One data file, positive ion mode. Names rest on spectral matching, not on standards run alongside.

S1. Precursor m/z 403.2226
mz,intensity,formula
124.076,5,C7H10NO+
134.096,1,
158.097,1,
176.107,10,C11H14NO+
180.102,32,C10H14NO2+
181.105,4,
192.102,1,
200.107,12,C13H14NO+
201.111,1,
218.118,14,C13H16NO2+ (loss of C9H15NO3)
219.121,3,
235.121,2,
236.128,31,C13H18NO3+ (loss of C9H13NO2)
237.132,5,
242.117,1,
260.128,4,C15H18NO3+ (loss of C7H13NO2)
262.108,2,
278.139,100,C15H20NO4+ (loss of C7H11NO)
279.142,15,
303.170,8,C17H23N2O3+ (loss of C5H8O2)
304.174,2,
ID: Ion C22H31N2O5+, likely [M+H]+ of C22H30N2O5; structure open. Another ion of the same compound would help confirm this. Confidence 0.90. It comes off at 3.6 min.

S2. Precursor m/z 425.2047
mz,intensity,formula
90.977,2,
146.058,15,C7H9NNaO+
147.061,1,
165.091,2,
184.074,3,
202.084,100,C10H13NNaO2+
203.088,11,
257.102,1,
281.162,5,C16H22N2NaO+ (loss of C6H8O4)
325.152,41,C17H22N2NaO3+ (loss of C5H8O2)
326.155,9,
ID: Ion C22H30N2NaO5+, likely [M+Na]+ of C22H30N2O5; structure open. Class: Carboxylic acids and derivatives. Confidence 0.97. It comes off at 3.6 min.

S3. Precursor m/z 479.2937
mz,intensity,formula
81.070,13,C6H9+
85.065,5,C5H9O+
93.070,4,C7H9+
121.102,4,C9H13+
126.022,100,C2H8NO3S+
133.102,4,
145.102,4,C11H13+
147.117,4,
157.101,4,C12H13+
159.117,9,C12H15+
161.132,8,C12H17+
171.117,5,C13H15+
180.102,4,
199.148,12,C15H19+
208.064,5,C7H14NO4S+
209.133,7,
211.149,6,C16H19+
319.242,10,
337.253,20,
338.257,4,
462.267,11,C26H40NO4S+ (loss of NH3)
463.271,4,
ID: The ion is best explained as C26H43N2O4S+. It comes off at 3.6 min.

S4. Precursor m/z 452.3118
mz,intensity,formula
57.070,5,C4H9+
81.070,3,
83.060,4,C4H7N2+
83.086,4,C6H11+
93.070,3,C7H9+
95.060,10,C5H7N2+
95.085,4,C7H11+
109.101,4,C8H13+
110.071,67,C5H8N3+
112.087,8,C5H10N3+
124.076,5,C7H10NO+
135.117,3,C10H15+
156.077,43,C6H10N3O2+
159.116,3,C12H15+
171.117,2,
180.102,4,C10H14NO2+
301.154,3,
321.085,3,
398.306,7,
406.306,19,C23H40N3O3+ (loss of CH2O2)
407.311,7,
452.312,100,C24H42N3O5+ precursor
ID: Ion C24H42N3O5+, likely [M+H]+ of C24H41N3O5; structure open. Confidence 0.88. It comes off at 3.7 min.
Possible structures for C24H41N3O5 [M+H]+ (probability): O=C(O)CCCCCCCCCCCCCCCCC(=O)NC(Cc1cnc[nH]1)C(=O)O (in silico) 9% | O=C(CCCCCCCC1OC1CCCCCCCCO)NC(Cc1cnc[nH]1)C(=O)O (in silico) 5% | something else 86%

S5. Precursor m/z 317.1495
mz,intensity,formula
95.086,5,C7H11+
97.065,5,C6H9O+
99.044,6,C5H7O2+
115.076,3,
148.076,3,
166.087,3,
192.102,11,C11H14NO2+ (loss of C6H7NO2)
215.082,3,
228.089,3,
229.133,18,C14H17N2O+ (loss of C3H4O3)
243.113,22,C14H15N2O2+ (loss of C3H6O2)
244.117,3,
257.128,58,C15H17N2O2+ (loss of C2H4O2)
258.132,10,
273.159,9,C16H21N2O2+ (loss of CO2)
285.123,100,C16H17N2O3+ (loss of CH4O)
286.127,18,
289.154,5,C16H21N2O3+ (loss of CO)
299.138,9,C17H19N2O3+ (loss of H2O)
301.119,3,
301.154,49,
317.149,9,C17H21N2O4+ precursor
ID: Composition C17H21N2O4+; not identified further. Confidence 0.99. It comes off at 3.7 min.

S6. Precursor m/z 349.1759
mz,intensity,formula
90.977,1,
138.092,2,
191.118,4,
212.107,2,
214.123,1,
215.117,1,
229.133,4,
240.102,2,
243.113,9,C14H15N2O2+ (loss of C4H10O3)
244.116,2,
257.128,52,C15H17N2O2+ (loss of C3H8O3)
258.132,9,
285.123,100,C16H17N2O3+ (loss of C2H8O2)
286.127,20,
287.129,1,
317.149,34,C17H21N2O4+ (loss of CH4O)
318.153,7,
ID: Ion C18H25N2O5+, likely [M+H]+ of C18H24N2O5; structure open. Confidence 0.94. It comes off at 3.7 min.

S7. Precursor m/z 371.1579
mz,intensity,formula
79.055,5,C6H7+
81.070,5,C6H9+
89.060,7,
90.977,10,
91.890,5,
101.060,4,C5H9O2+
107.086,7,C8H11+
127.076,6,C7H11O2+
145.101,6,C11H13+
146.058,14,C7H9NNaO+
159.117,9,C12H15+
171.117,5,C13H15+
202.084,100,C10H13NNaO2+ (loss of C8H11NO3)
246.112,6,C14H16NO3+ (loss of C4H8NNaO2)
248.128,9,C14H18NO3+ (loss of C4H6NNaO2)
281.163,6,C16H22N2NaO+ (loss of C2H2O4)
289.181,4,
325.152,55,C17H22N2NaO3+ (loss of CH2O2)
339.131,69,C17H20N2NaO4+ (loss of CH4O)
340.135,9,
353.248,9,
371.158,11,C18H24N2NaO5+ precursor
ID: Ion C18H24N2NaO5+, likely [M+Na]+ of C18H24N2O5; structure open. Confidence 0.94. It comes off at 3.7 min.

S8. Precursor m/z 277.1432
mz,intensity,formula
93.070,9,C7H9+ (loss of C9H12O4)
139.076,11,C8H11O2+ (loss of C8H10O2)
151.075,9,C9H11O2+ (loss of C7H10O2)
165.091,28,C10H13O2+ (loss of C6H8O2)
177.091,6,C11H13O2+ (loss of C5H8O2)
189.091,20,C12H13O2+ (loss of C4H8O2)
189.128,9,C13H17O+ (loss of C3H4O3)
203.107,16,C13H15O2+ (loss of C3H6O2)
203.143,5,C14H19O+ (loss of C2H2O3)
213.128,12,C15H17O+ (loss of CH2O2 + H2O)
215.106,23,C14H15O2+ (loss of C2H6O2)
216.116,5,
217.122,19,C14H17O2+ (loss of C2H4O2)
226.099,7,
231.138,100,C15H19O2+ (loss of CH2O2)
232.141,18,
241.122,36,C16H17O2+ (loss of 2 H2O)
242.126,6,
244.109,5,
259.133,76,C16H19O3+ (loss of H2O)
260.136,15,
277.143,25,C16H21O4+ precursor
ID: Ion C16H21O4+, likely [M+H]+ of C16H20O4; structure open. Confidence 0.85. It comes off at 3.7 min.
Possible structures (probability): CC1=C(C)C(=O)C(CCC2(C)CCC(=O)O2)=C(C)C1=O as [M+H]+ 21% | CC(=CCC1=C(C)C(=O)C(C)=C(C)C1=O)CCC(=O)O as [M+H]+ 16% | Tocopheronic acid, CC1=C(C)C(=O)C(CCC(C)(O)CCC(=O)O)=C(C)C1=O as [M+H-H2O]+ 7% | something else 56%

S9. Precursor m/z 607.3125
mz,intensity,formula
124.076,3,
148.076,26,C9H10NO+
149.079,2,
166.086,100,C9H12NO2+
167.090,9,
168.102,1,
180.102,31,C10H14NO2+
181.105,2,
245.128,1,
273.160,6,C16H21N2O2+
287.139,5,C16H19N2O3+
291.170,16,C16H23N2O3+
292.174,3,
301.154,3,
303.170,11,C17H23N2O3+
304.173,2,
305.149,6,C16H21N2O4+
ID: Composition C33H43N4O7+; not identified further. Class: Tetrapyrroles and derivatives. Confidence 0.97. It comes off at 3.9 min.

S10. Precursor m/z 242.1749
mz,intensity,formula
55.055,9,C4H7+ (loss of C9H17NO3)
71.049,4,
81.070,7,C6H9+ (loss of C7H15NO3)
83.086,100,C6H11+ (loss of C7H13NO3)
84.089,8,
86.096,38,C5H12N+ (loss of C8H12O3)
91.890,5,
91.893,4,
95.085,6,C7H11+ (loss of C6H13NO3)
97.065,5,C6H9O+ (loss of C7H15NO2)
109.102,4,
111.081,8,C7H11O+ (loss of C6H13NO2)
113.060,4,
119.085,3,
121.101,6,C9H13+ (loss of C4H11NO3)
131.975,6,
132.102,34,C6H14NO2+ (loss of C7H10O)
159.969,10,
163.148,5,C12H19+ (loss of CH5NO3)
208.170,4,
226.180,17,
242.174,7,C13H24NO3+ precursor
ID: Ion C13H24NO3+, likely [M+H]+ of C13H23NO3; structure open. Confidence 0.94. It comes off at 3.9 min.
Possible structures for C13H23NO3 [M+H]+ (probability): 2-(cyclohexanecarbonylamino)-4-methylpentanoic acid, CC(C)CC(NC(=O)C1CCCCC1)C(=O)O 46% | 2-(cyclohexanecarbonylamino)-3-methylpentanoic acid, CCC(C)C(NC(=O)C1CCCCC1)C(=O)O 4% | something else 50%

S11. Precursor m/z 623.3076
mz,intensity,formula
124.076,13,C7H10NO+
138.092,32,C8H12NO+
164.107,12,C10H14NO+
191.118,16,C11H15N2O+
229.134,8,C14H17N2O+
271.144,7,C16H19N2O2+
275.139,7,C15H19N2O3+
287.139,14,C16H19N2O3+
289.155,20,C16H21N2O3+
299.139,75,C17H19N2O3+
300.143,15,
301.155,100,C17H21N2O3+
302.158,20,
305.149,36,C16H21N2O4+
317.150,16,C17H21N2O4+
323.160,11,C16H23N2O5+
408.192,7,C23H26N3O4+
414.178,14,C22H26N2O6+•
415.183,7,
466.197,10,C25H28N3O6+ (loss of C8H15NO2)
468.213,45,C25H30N3O6+ (loss of C8H13NO2)
469.216,11,
ID: Ion C33H43N4O8+, likely [M+H]+ of C33H42N4O8; structure open. Confidence 0.93. It comes off at 4.0 min.

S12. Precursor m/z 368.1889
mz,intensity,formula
67.055,17,C5H7+
79.054,14,C6H7+
81.070,17,C6H9+
86.006,16,C3H4NS+
93.070,14,C7H9+
95.085,13,C7H11+
105.070,13,C8H9+
107.086,13,C8H11+
116.071,20,C5H10NO2+
119.086,17,C9H11+
131.086,10,C10H11+
132.012,100,C4H6NO2S+
145.101,10,C11H13+
146.027,11,C5H8NO2S+
180.102,21,C10H14NO2+ (loss of C9H16O2S)
187.148,16,C14H19+ (loss of C5H11NO4S)
262.162,16,C16H24NS+ (loss of C3H6O4)
308.168,78,C17H26NO2S+ (loss of C2H4O2)
309.171,17,
322.184,62,C18H28NO2S+ (loss of CH2O2)
323.187,13,
368.189,82,C19H30NO4S+ precursor
ID: Ion C19H30NO4S+, likely [M+H]+ of C19H29NO4S; structure open. Confidence 0.90. It comes off at 4.0 min.

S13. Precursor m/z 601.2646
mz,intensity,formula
89.060,3,
131.070,3,
161.133,3,
170.999,3,
179.157,3,
240.747,2,
243.113,9,C14H15N2O2+
268.218,3,
271.144,5,C16H19N2O2+
278.299,3,
284.115,4,
285.123,24,C16H17N2O3+
286.128,3,
293.840,2,
299.139,100,C17H19N2O3+
300.143,20,
301.154,8,C17H21N2O3+
303.134,10,C16H19N2O4+
364.826,3,
375.404,3,
446.016,3,
454.989,3,
ID: Composition C33H37N4O7+; not identified further. Confidence 0.95. It comes off at 4.0 min.

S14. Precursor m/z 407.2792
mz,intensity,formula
90.977,8,
109.101,9,C8H13+
145.101,12,C11H13+
147.117,14,C11H15+
159.117,10,C12H15+
197.133,11,C15H17+
199.149,11,C15H19+
213.164,22,C16H21+ (loss of C8H18O5)
231.174,10,C16H23O+ (loss of C8H16O4)
243.138,51,
245.154,12,C16H21O2+ (loss of C8H18O3)
271.169,9,
307.242,37,C23H31+ (loss of CH8O5)
308.245,10,
325.253,10,C23H33O+ (loss of CH6O4)
335.237,29,C24H31O+ (loss of H8O4)
336.241,8,
353.247,100,C24H33O2+ (loss of 3 H2O)
354.251,26,
355.263,10,
371.258,31,C24H35O3+ (loss of 2 H2O)
389.269,16,C24H37O4+ (loss of H2O)
ID: [M+H]+, C24H38O5, C1(C(C)CCC(=O)O)CCC2C3C(O)CC4CC(O)CCC4(C)C3CC(=O)C12C, 3-alpha-7-beta-12-keto [level 2]. It comes off at 4.1 min.

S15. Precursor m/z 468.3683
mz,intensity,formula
81.070,28,C6H9+
95.086,22,C7H11+
109.101,50,C8H13+
143.086,16,C11H11+
145.101,45,C11H13+
159.117,15,C12H15+
169.101,24,C13H13+
171.117,30,C13H15+
197.133,18,C15H17+
225.164,16,C17H21+
251.180,39,C19H23+
253.195,29,C19H25+
279.211,24,
297.221,39,
361.289,26,
379.300,100,C27H39O+ (loss of H11NO4)
380.303,31,
397.310,89,C27H41O2+ (loss of H9NO3)
398.314,29,
415.321,48,C27H43O3+ (loss of 2 H2O + NH3)
416.324,17,
433.331,22,C27H45O4+ (loss of H2O + NH3)
ID: Ion C27H50NO5+, likely [M+NH4]+ of C27H46O5; structure open. Class: Steroids and steroid derivatives. Confidence 0.95. It comes off at 4.1 min.

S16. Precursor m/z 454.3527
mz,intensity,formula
83.086,6,C6H11+
95.086,11,C7H11+
109.101,5,C8H13+
111.081,5,C7H11O+
113.096,7,C7H13O+
121.101,5,C9H13+
129.091,21,C7H13O2+
145.101,5,C11H13+
147.117,6,C11H15+
159.117,6,C12H15+
161.133,5,C12H17+
197.133,4,C15H17+
239.180,5,C18H23+
269.190,5,
347.273,5,
365.284,17,C26H37O+ (loss of H11NO4)
366.287,5,
383.294,25,C26H39O2+ (loss of H9NO3)
384.299,6,
385.309,5,
401.305,100,C26H41O3+ (loss of 2 H2O + NH3)
402.308,28,
ID: Ion C26H48NO5+, likely [M+NH4]+ of C26H44O5; structure open. Class: Steroids and steroid derivatives. Confidence 0.92. It comes off at 4.1 min.

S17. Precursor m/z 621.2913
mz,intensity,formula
124.076,11,C7H10NO+
126.092,8,C7H12NO+
164.071,25,C9H10NO2+
166.086,7,C9H12NO2+
180.102,10,C10H14NO2+
182.082,23,C9H12NO3+
189.102,8,C11H13N2O+
219.113,7,C12H15N2O2+
229.133,7,C14H17N2O+
271.144,13,C16H19N2O2+
273.123,12,C15H17N2O3+
287.139,13,C16H19N2O3+
288.147,7,
289.155,26,C16H21N2O3+
299.138,10,C17H19N2O3+
301.118,7,C16H17N2O4+
301.155,100,C17H21N2O3+
302.159,14,
315.134,25,C17H19N2O4+
428.182,12,C22H26N3O6+ (loss of C11H15NO2)
429.188,9,
466.198,8,C25H28N3O6+ (loss of C8H13NO2)
ID: Ion C33H41N4O8+, likely [M+H]+ of C33H40N4O8; structure open. Class: Tetrapyrroles and derivatives. Confidence 0.92. It comes off at 4.2 min.

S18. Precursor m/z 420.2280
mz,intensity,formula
124.076,2,
130.065,27,C9H8N+
131.069,3,
164.071,2,
166.086,57,C9H12NO2+
167.090,6,
180.102,19,C10H14NO2+
181.105,2,
280.121,1,
291.170,10,C16H23N2O3+ (loss of C9H7N)
292.174,2,
295.144,100,C18H19N2O2+ (loss of C7H11NO)
296.147,20,
303.170,6,C17H23N2O3+ (loss of C8H7N)
304.174,1,
ID: Tentative composition C25H30N3O3+. Confidence 0.61. It comes off at 4.2 min.

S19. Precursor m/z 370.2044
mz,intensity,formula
67.055,16,C5H7+
69.070,10,C5H9+
81.070,16,C6H9+
86.006,16,C3H4NS+
88.039,11,C3H6NO2+
91.054,9,C7H7+
93.070,13,C7H9+
95.085,16,C7H11+
105.070,9,C8H9+
109.101,8,C8H13+
116.071,30,C5H10NO2+
119.086,12,C9H11+
132.012,100,C4H6NO2S+
146.027,10,C5H8NO2S+
189.164,13,C14H21+ (loss of C5H11NO4S)
192.032,9,C6H10NO4S+ (loss of C13H22)
264.178,19,C16H26NS+ (loss of C3H6O4)
310.183,94,C17H28NO2S+ (loss of C2H4O2)
311.187,22,
324.199,62,C18H30NO2S+ (loss of CH2O2)
325.203,11,
370.204,74,C19H32NO4S+ precursor
ID: Ion C19H32NO4S+, likely [M+H]+ of C19H31NO4S; structure open. Confidence 0.88. It comes off at 4.3 min.

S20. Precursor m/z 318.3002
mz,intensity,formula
57.070,2,C4H9+
69.070,2,C5H9+
70.065,2,C4H8N+
81.070,2,C6H9+
88.076,7,C4H10NO+
93.070,2,C7H9+
95.085,2,C7H11+
102.091,4,C5H12NO+
107.086,2,C8H11+
111.080,1,C7H11O+
113.060,4,C6H9O2+
121.101,2,C9H13+ (loss of C9H27NO3)
123.081,2,C8H11O+ (loss of C10H29NO2)
149.096,2,
165.091,7,
256.263,35,C16H34NO+ (loss of C2H6O2)
257.267,8,
283.170,2,
300.289,3,C18H38NO2+ (loss of H2O)
301.180,1,
301.216,2,
318.300,100,C18H40NO3+ precursor
ID: Composition C18H40NO3+; not identified further. Confidence 0.96. It comes off at 4.3 min.

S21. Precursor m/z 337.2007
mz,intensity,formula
107.086,4,C8H11+
109.101,4,
125.096,5,C8H13O+
149.096,9,C10H13O+ (loss of C9H16O4)
153.055,5,C8H9O3+ (loss of C11H20O2)
164.083,12,C10H12O2+•
165.091,100,C10H13O2+ (loss of C9H16O3)
166.094,8,
171.138,6,C10H19O2+ (loss of C9H10O3)
177.091,8,C11H13O2+ (loss of C8H16O3)
189.091,5,C12H13O2+ (loss of C7H16O3)
203.107,16,C13H15O2+ (loss of C6H14O3)
205.123,7,C13H17O2+ (loss of C6H12O3)
273.185,4,C18H25O2+ (loss of CH2O2 + H2O)
283.169,17,C19H23O2+ (loss of 3 H2O)
284.173,4,
301.180,24,C19H25O3+ (loss of 2 H2O)
302.182,7,
319.191,14,C19H27O4+ (loss of H2O)
320.198,20,C19H28O4+•
321.257,7,
337.198,4,C19H29O5+ precursor
ID: Composition C19H29O5+; not identified further. Confidence 0.99. It comes off at 4.3 min.

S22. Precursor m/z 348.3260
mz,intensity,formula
52.046,1,
55.055,2,C4H7+
58.066,16,C3H8N+
69.070,2,
81.070,2,C6H9+
91.054,50,C7H7+
91.890,4,
91.893,4,
92.058,3,
95.085,3,C7H11+
103.870,2,
105.857,2,
113.060,10,
187.093,2,
226.123,3,
256.264,23,C16H34NO+ (loss of C7H8)
257.267,4,
277.216,2,
304.062,2,
348.326,100,C23H42NO+ precursor
ID: Ion C23H42NO+, likely [M]+ of C23H42NO; structure open. Confidence 0.93. It comes off at 4.3 min.
Possible structures for C23H42NO [M]+ (probability): C[N+](C)(CCCCCCCCCCCCCCO)Cc1ccccc1 (in silico) 20% | something else 80%

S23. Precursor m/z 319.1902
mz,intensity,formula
81.070,6,C6H9+
93.070,8,C7H9+
95.086,6,C7H11+
99.044,4,C5H7O2+
107.086,5,C8H11+
121.101,7,C9H13+ (loss of C10H14O4)
123.081,4,C8H11O+ (loss of C11H16O3)
125.096,5,C8H13O+ (loss of C11H14O3)
149.096,10,C10H13O+ (loss of C9H14O3)
165.091,100,C10H13O2+ (loss of C9H14O2)
166.095,8,
177.091,10,C11H13O2+ (loss of C8H14O2)
189.091,6,C12H13O2+ (loss of C7H14O2)
203.107,21,C13H15O2+ (loss of C6H12O2)
204.110,6,
255.174,5,C18H23O+ (loss of CH2O2 + H2O)
256.263,10,
273.149,6,C17H21O3+ (loss of C2H6O)
283.169,23,C19H23O2+ (loss of 2 H2O)
301.179,26,C19H25O3+ (loss of H2O)
302.183,7,
319.190,12,C19H27O4+ precursor
ID: Composition C19H27O4+; not identified further. Confidence 1.00. It comes off at 4.4 min.

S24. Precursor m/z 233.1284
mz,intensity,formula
91.891,1,
107.960,1,
146.096,1,C10H12N+ (loss of C3H5NO2)
150.091,4,C9H12NO+ (loss of C4H5NO)
151.949,1,
162.079,1,
163.087,3,C9H11N2O+ (loss of C4H6O)
163.123,1,C10H15N2+ (loss of C3H2O2)
164.107,2,C10H14NO+ (loss of C3H3NO)
173.107,1,
174.092,4,C11H12NO+ (loss of C2H5NO)
190.110,3,C11H14N2O+•
191.118,18,C11H15N2O+ (loss of C2H2O)
192.102,6,C11H14NO2+ (loss of C2H3N)
192.121,3,
193.105,1,
210.899,1,
210.951,1,
215.118,2,C13H15N2O+ (loss of H2O)
217.106,1,
221.795,1,
233.128,100,C13H17N2O2+ precursor
ID: Composition C13H17N2O2+; not identified further. Confidence 1.00. It comes off at 4.4 min.

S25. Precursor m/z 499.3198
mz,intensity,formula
81.070,16,C6H9+
90.977,10,
93.070,9,C7H9+
95.086,12,C7H11+
107.086,12,C8H11+
121.101,12,C9H13+
126.022,100,C2H8NO3S+
133.101,10,C10H13+
135.117,14,C10H15+
147.117,19,C11H15+
149.132,16,C11H17+
159.117,11,C12H15+
161.132,21,C12H17+
175.148,11,C13H19+
201.164,34,C15H21+
208.064,21,C7H14NO4S+
215.180,14,C16H23+
276.126,9,C12H22NO4S+
321.258,18,C24H33+ (loss of C2H14N2O5S)
339.268,35,C24H35O+ (loss of C2H12N2O4S)
464.283,65,C26H42NO4S+ (loss of H2O + NH3)
465.285,20,
ID: Tentative composition C26H47N2O5S+. Confidence 0.65. It comes off at 4.4 min.
Possible structures (probability): CC(CCC(=O)NCCS(=O)(=O)O)C1CCC2C3CC=C4CC(O)CCC4(C)C3CCC12C as [M+NH4]+ 9% | CC(CCC(=O)NCCS(=O)(=O)O)C1CCC2C3C(O)CC4CC=CCC4(C)C3CCC12C as [M+NH4]+ (in silico) 3% | CC(CCC(=O)NCCS(=O)(=O)O)C1CCC2C3C(O)CC4CC(N)CCC4(C)C3CCC12C as [M+H]+ 3% | something else 85%

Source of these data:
Species: Homo sapiens
Instrument: Q Exactive
Preparation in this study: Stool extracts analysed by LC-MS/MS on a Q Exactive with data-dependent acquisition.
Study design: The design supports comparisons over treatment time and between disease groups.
Time: week 1
Clinical group: ulcerative colitis
Material: feces
Data set: Untargeted Metabolomics Samples UCSD
Accession: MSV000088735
